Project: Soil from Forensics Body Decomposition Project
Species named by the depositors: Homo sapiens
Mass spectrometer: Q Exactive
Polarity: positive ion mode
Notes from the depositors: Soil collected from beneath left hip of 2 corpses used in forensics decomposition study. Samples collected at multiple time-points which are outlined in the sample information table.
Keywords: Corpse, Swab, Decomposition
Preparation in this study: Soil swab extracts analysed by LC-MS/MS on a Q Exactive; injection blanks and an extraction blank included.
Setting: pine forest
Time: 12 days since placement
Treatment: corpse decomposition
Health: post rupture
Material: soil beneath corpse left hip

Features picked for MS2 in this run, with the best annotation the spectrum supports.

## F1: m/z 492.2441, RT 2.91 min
75.0446  4 [C3H7O2+] / 83.0497  13 [C5H7O+] / 85.0289  100 [C4H5O2+] / 86.0322  6 / 111.0443  10 [C6H7O2+]
127.0389  4 [C6H7O3+] / 129.0547  64 [C6H9O3+] / 130.0579  5 / 147.0650  18 [C6H11O4+] / 149.0960  13 [C10H13O+]
164.0917  4 [C6H14NO4+] / 167.1065  20 [C10H15O2+] / 277.1430  5 / 295.1535  5 [C16H23O5+ loss of C6H15NO6]
-> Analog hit: jasminoside R | CC1=C(C(=O)OC2OC(COC3OC(CO)C(O)C(O)C3O)C(O)C(O)C2O)C(C)(C)CC=C1 | [M+NH4]+ | delta -15.9949 | -O. So [M+NH4]+ of C22H34O11. The formula is firmer than the structure.

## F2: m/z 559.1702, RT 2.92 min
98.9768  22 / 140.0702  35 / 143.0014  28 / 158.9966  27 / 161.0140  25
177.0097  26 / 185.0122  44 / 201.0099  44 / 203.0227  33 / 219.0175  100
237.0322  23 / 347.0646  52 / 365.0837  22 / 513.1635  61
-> Unassigned.

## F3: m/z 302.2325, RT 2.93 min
81.0705  10 [C6H9+] / 99.0819  5 / 114.1294  5 / 116.1072  100 [C6H14NO+ loss of C10H18O3] / 117.1121  7
166.1250  7 / 182.1565  4 / 184.1331  34 [C10H18NO2+ loss of C6H14O2] / 185.1395  5 / 202.1437  22 [C10H20NO3+ loss of C6H12O]
203.1501  4 / 267.1951  13 [C16H27O3+ loss of H2O + NH3] / 284.2221  9 [C16H30NO3+ loss of H2O] / 302.2326  13 [C16H32NO4+ (precursor)]
-> Composition C16H32NO4+; not identified further. (p = 0.99)

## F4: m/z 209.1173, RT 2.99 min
81.0704  24 [C6H9+ loss of C6H8O3] / 83.0497  57 [C5H7O+ loss of C7H10O2] / 84.9602  29 / 93.0703  33 [C7H9+ loss of C5H8O3] / 107.0871  26
111.0443  100 [C6H7O2+ loss of C6H10O] / 111.0820  43 / 135.1169  29 [C10H15+ loss of C2H2O3] / 145.1030  24 / 149.0618  27
153.1273  52 [C10H17O+ loss of C2O2] / 163.1116  50 [C11H15O+ loss of CH2O2] / 191.1065  37 [C12H15O2+ loss of H2O] / 209.1171  38 [C12H17O3+ (precursor)]
-> Composition C12H17O3+; not identified further. May be an in-source fragment. (p = 1.00)

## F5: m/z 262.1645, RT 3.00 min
84.9603  10 / 90.9780  8 / 109.1014  13 [C8H13+ loss of C4H11NO5] / 111.0444  23 [C6H7O2+ loss of C6H17NO3] / 135.1180  6 [C10H15+ loss of C2H9NO5]
153.1292  9 / 163.1115  29 [C11H15O+ loss of CH9NO4] / 173.0981  7 / 181.1224  37 [C11H17O2+ loss of CH7NO3] / 191.1065  58 [C12H15O2+ loss of H9NO3]
192.1100  10 / 209.1167  17 [C12H17O3+ loss of 2 H2O + NH3] / 227.1276  100 [C12H19O4+ loss of H2O + NH3] / 228.1347  13
-> Likely formula C12H20O5 ([M+NH4]+, ion C12H24NO5+). (p = 0.98).
Chance of each structure for C12H20O5 [M+NH4]+: 4-Oxododecanedioic acid, O=C(O)CCCCCCCC(=O)CCC(=O)O: 30% | 6-Oxododecanedioic acid, O=C(O)CCCCCC(=O)CCCCC(=O)O: 4% | other: 66%

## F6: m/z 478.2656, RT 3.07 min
83.0498  8 [C5H7O+] / 85.0289  100 [C4H5O2+] / 93.0704  42 [C7H9+] / 97.0298  5 / 107.0859  8 [C8H11+]
111.0456  7 / 127.0406  8 / 129.0547  52 [C6H9O3+] / 135.1167  21 [C10H15+] / 137.1341  6
140.0699  5 / 145.0494  6 [C6H9O4+] / 147.0650  20 [C6H11O4+] / 164.0941  10
-> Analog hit: a known compound | CC1(C)C2CC=C(COC3OC(COC4OCC(O)(CO)C4O)C(O)C(O)C3O)C1C2 | [M+NH4]+ | delta +14.0157 | +CH2. Ion C22H40NO10+, neutral C22H36O10. Suggests one more CH2 (methylated form or homolog). Treat the relationship as a lead only.

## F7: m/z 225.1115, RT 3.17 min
81.0704  30 [C6H9+ loss of C6H8O4] / 83.0861  28 [C6H11+ loss of C6H6O4] / 90.9781  45 / 91.0556  44 / 93.0703  60 [C7H9+ loss of C5H8O4]
99.0080  66 [C4H3O3+ loss of C8H14O] / 105.0703  34 [C8H9+ loss of C4H8O4] / 107.0507  33 / 109.0288  73 [C6H5O2+ loss of C6H12O2] / 133.1012  100 [C10H13+ loss of C2H4O4]
161.0963  70 [C11H13O+ loss of CH2O2 + H2O] / 179.1090  32 / 189.0906  41 [C12H13O2+ loss of 2 H2O] / 225.1111  80 [C12H17O4+ (precursor)]
-> Composition C12H17O4+; not identified further. (p = 1.00)

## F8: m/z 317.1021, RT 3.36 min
107.0494  100 [C7H7O+] / 108.0528  8 / 113.0963  5 / 137.0597  55 [C8H9O2+ loss of C9H8O4] / 155.0702  6 [C8H11O3+ loss of C9H6O3]
181.0494  38 [C9H9O4+ loss of C8H8O2] / 243.1013  80 [C15H15O3+ loss of C2H2O3] / 244.1047  15 / 256.0726  9 / 271.0961  85 [C16H15O4+ loss of CH2O2]
272.0997  19 / 299.0912  22 [C17H15O5+ loss of H2O] / 300.0948  6 / 317.1001  19 [C17H17O6+ (precursor)]
-> Likely formula C17H16O6 ([M+H]+, ion C17H17O6+). (p = 1.00).
Chance of each structure for C17H16O6 [M+H]+: 6-Methyl-7-O-methylaromadendrin, COc1cc2c(c(O)c1C)C(=O)C(O)C(c1ccc(O)cc1)O2: 6% | COc1cc(OC)c2c(c1)OC(O)(Cc1ccc(O)cc1)C2=O (in silico): 5% | UNII-2NV2ISC8M2, COc1cc(OC)c2c(c1)OC(c1ccc(O)cc1)C(O)C2=O: 3% | other: 86%

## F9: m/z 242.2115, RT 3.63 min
81.0704  3 / 83.0862  4 [C6H11+ loss of C8H17NO2] / 95.0859  5 [C7H11+ loss of C7H17NO2] / 105.0338  26 / 182.1903  100 [C12H24N+ loss of C2H4O2]
183.1937  15 / 198.2215  16 [C13H28N+ loss of CO2] / 224.1642  6 / 242.2112  100 [C14H28NO2+ (precursor)]
-> Likely formula C14H27NO2 ([M+H]+, ion C14H28NO2+). (p = 0.90)

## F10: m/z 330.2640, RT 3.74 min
95.0860  100 [C7H11+] / 96.0893  8 / 97.0652  4 [C6H9O+] / 138.0913  28 [C8H12NO+ loss of C10H24O3] / 149.0597  4 [C9H9O2+ loss of C9H27NO2]
154.1228  5 [C9H16NO+ loss of C9H20O3] / 156.1019  11 [C8H14NO2+ loss of C10H22O2] / 172.1330  8 [C9H18NO2+ loss of C9H18O2] / 172.1694  13 [C10H22NO+ loss of C8H14O3] / 174.1124  73 [C8H16NO3+ loss of C10H20O]
175.1160  6 / 277.2154  5 [C18H29O2+ loss of 2 H2O + NH3] / 312.2532  15 [C18H34NO3+ loss of H2O] / 330.2639  14 [C18H36NO4+ (precursor)]
-> Composition C18H36NO4+; not identified further. (p = 0.99)

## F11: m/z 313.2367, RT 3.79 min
81.0704  61 [C6H9+] / 93.0713  39 / 95.0870  45 / 97.1016  34 [C7H13+] / 107.0871  34
109.1015  66 [C8H13+] / 121.1013  35 / 123.0805  26 [C8H11O+ loss of C10H22O3] / 125.0961  35 [C8H13O+ loss of C10H20O3] / 139.1117  45 [C9H15O+ loss of C9H18O3]
149.0596  92 [C9H9O2+ loss of C9H24O2] / 173.1173  45 [C9H17O3+ loss of C9H16O] / 277.2157  100 [C18H29O2+ loss of 2 H2O] / 295.2263  56 [C18H31O3+ loss of H2O]
-> Composition C18H33O4+; not identified further. (p = 1.00)

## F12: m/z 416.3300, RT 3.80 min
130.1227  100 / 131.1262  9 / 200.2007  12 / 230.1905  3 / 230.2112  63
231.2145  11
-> Not annotated.

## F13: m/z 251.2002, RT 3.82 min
81.0705  90 [C6H9+ loss of C10H18O2] / 93.0704  31 [C7H9+ loss of C9H18O2] / 95.0860  100 [C7H11+ loss of C9H16O2] / 99.0808  74 [C6H11O+ loss of C10H16O] / 107.0860  27 [C8H11+ loss of C8H16O2]
109.1014  88 [C8H13+ loss of C8H14O2] / 121.1013  33 / 123.1170  41 [C9H15+ loss of C7H12O2] / 133.1012  17 [C10H13+ loss of C6H14O2] / 135.1169  34 [C10H15+ loss of C6H12O2]
229.0782  36 / 233.1936  24 / 247.0896  18 / 251.2004  88 [C16H27O2+ (precursor)]
-> Composition C16H27O2+; not identified further. (p = 1.00)

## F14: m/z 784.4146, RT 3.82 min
86.0979  10 / 110.0715  100 [C5H8N3+] / 120.0809  13 [C8H10N+] / 178.1360  8 / 179.0926  8
207.0909  9 [C14H11N2+] / 225.0979  28 / 246.1021  21 [C16H12N3+] / 246.1273  12 / 251.1500  9
274.1182  29 / 421.1884  11 / 766.3996  15 / 784.4128  59 [C41H54N9O7+ (precursor)]
-> Likely formula C41H53N9O7 ([M+H]+, ion C41H54N9O7+). Likely class: Carboxylic acids and derivatives. (p = 0.95)

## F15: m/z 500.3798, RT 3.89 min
95.0872  4 / 99.0816  8 [C6H11O+] / 115.0767  14 / 117.0913  100 [C6H13O2+] / 121.1023  4
140.0700  27 / 173.1354  4 / 175.1331  36 [C9H19O3+] / 201.1656  5 / 209.0699  4
233.1767  13 [C12H25O4+] / 447.3519  5 / 483.3593  6 / 498.8760  5
-> Composition C24H54NO9+; not identified further. (p = 1.00)

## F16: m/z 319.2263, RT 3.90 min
95.0859  16 [C7H11+] / 121.1028  26 / 139.1117  24 [C9H15O+ loss of C11H16O2] / 173.1324  21 [C13H17+ loss of C7H14O3] / 191.1429  18 [C13H19O+ loss of C7H12O2]
227.1790  24 [C17H23+ loss of C3H8O3] / 255.2105  86 [C19H27+ loss of CH2O2 + H2O] / 256.2140  24 / 273.1913  13 / 273.2207  100 [C19H29O+ loss of CH2O2]
274.2240  23 / 301.2157  84 [C20H29O2+ loss of H2O] / 302.2189  22 / 319.2257  66 [C20H31O3+ (precursor)]
-> Likely formula C20H30O3 ([M+H]+, ion C20H31O3+). (p = 0.92).
Chance of each structure: Isosteviol, CC12CCC3C(CCC4C(C)(C(=O)O)CCCC34C)(CC1=O)C2 as [M+H]+: 23% | Steviol, C=C1CC23CCC4C(C)(C(=O)O)CCCC4(C)C2CCC1(O)C3 as [M+H]+: 12% | C=C1CCC2C(C)(C(=O)O)CCCC2(C)C1CCC(=CCO)CO as [M+H-H2O]+: 8% | other: 57%

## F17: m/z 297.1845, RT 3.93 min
95.0870  7 / 131.0856  9 [C10H11+ loss of C10H14O2] / 133.0649  7 [C9H9O+ loss of C11H16O] / 145.1011  49 [C11H13+ loss of C9H12O2] / 171.1168  7 [C13H15+ loss of C7H10O2]
186.2217  11 / 195.1197  12 / 209.1322  7 [C16H17+ loss of C4H8O2] / 232.9276  9 / 236.1555  14 [C18H20+•]
237.1620  7 / 251.1796  20 [C19H23+ loss of CH2O2] / 282.1611  15 [C19H22O2+•] / 297.1845  100 [C20H25O2+ (precursor)]
-> Composition C20H25O2+; not identified further. Likely class: Prenol lipids. (p = 1.00)

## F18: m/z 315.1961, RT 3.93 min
131.0857  23 [C10H11+ loss of C10H16O3] / 142.1589  33 / 149.0597  70 [C9H9O2+ loss of C11H18O] / 171.1169  22 [C13H15+ loss of C7H12O3] / 172.1333  20
211.1481  24 [C16H19+ loss of C4H8O3] / 251.1788  35 [C19H23+ loss of CH2O2 + H2O] / 269.1893  59 [C19H25O+ loss of CH2O2] / 270.1977  19 [C19H26O+•] / 271.2098  23
297.1847  100 [C20H25O2+ loss of H2O] / 298.1884  23 / 299.2053  29 / 315.1948  64 [C20H27O3+ (precursor)]
-> Composition C20H27O3+; not identified further. (p = 1.00)

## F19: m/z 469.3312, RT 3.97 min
95.0859  66 [C7H11+] / 107.0858  61 [C8H11+] / 119.0857  72 [C9H11+] / 121.1012  65 / 133.1011  50 [C10H13+]
145.1032  47 / 173.1326  46 [C13H17+] / 185.1351  55 / 187.1479  77 [C14H19+] / 199.1485  49 [C15H19+]
201.1636  100 [C15H21+] / 213.1671  55 / 405.3149  71 [C29H41O+ loss of CH2O2 + H2O] / 469.3321  43 [C30H45O4+ (precursor)]
-> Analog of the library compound (C=C(C)C1CCC2(C(=O)O)CCC3(C)C(CCC4C5(C)CCC(=O)C(C)(C)C5C(O)CC43C)C12); mass difference -2.0157, -H2. Likely C30H44O4, observed as [M+H]+. Reads as two fewer hydrogens (one more ring or double bond). The scaffold is a hypothesis.

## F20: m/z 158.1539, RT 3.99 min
88.9689  1 / 90.9480  2 / 97.0080  1 / 102.0917  34 [C5H12NO+ loss of C4H8] / 103.0950  2
106.9922  2 / 113.9639  2 / 125.0026  4 / 125.9611  2 / 128.9508  7
135.9453  4 / 146.9612  4 / 153.9557  2 / 158.1539  100 [C9H20NO+ (precursor)]
-> Likely formula C9H19NO ([M+H]+, ion C9H20NO+). (p = 0.97)
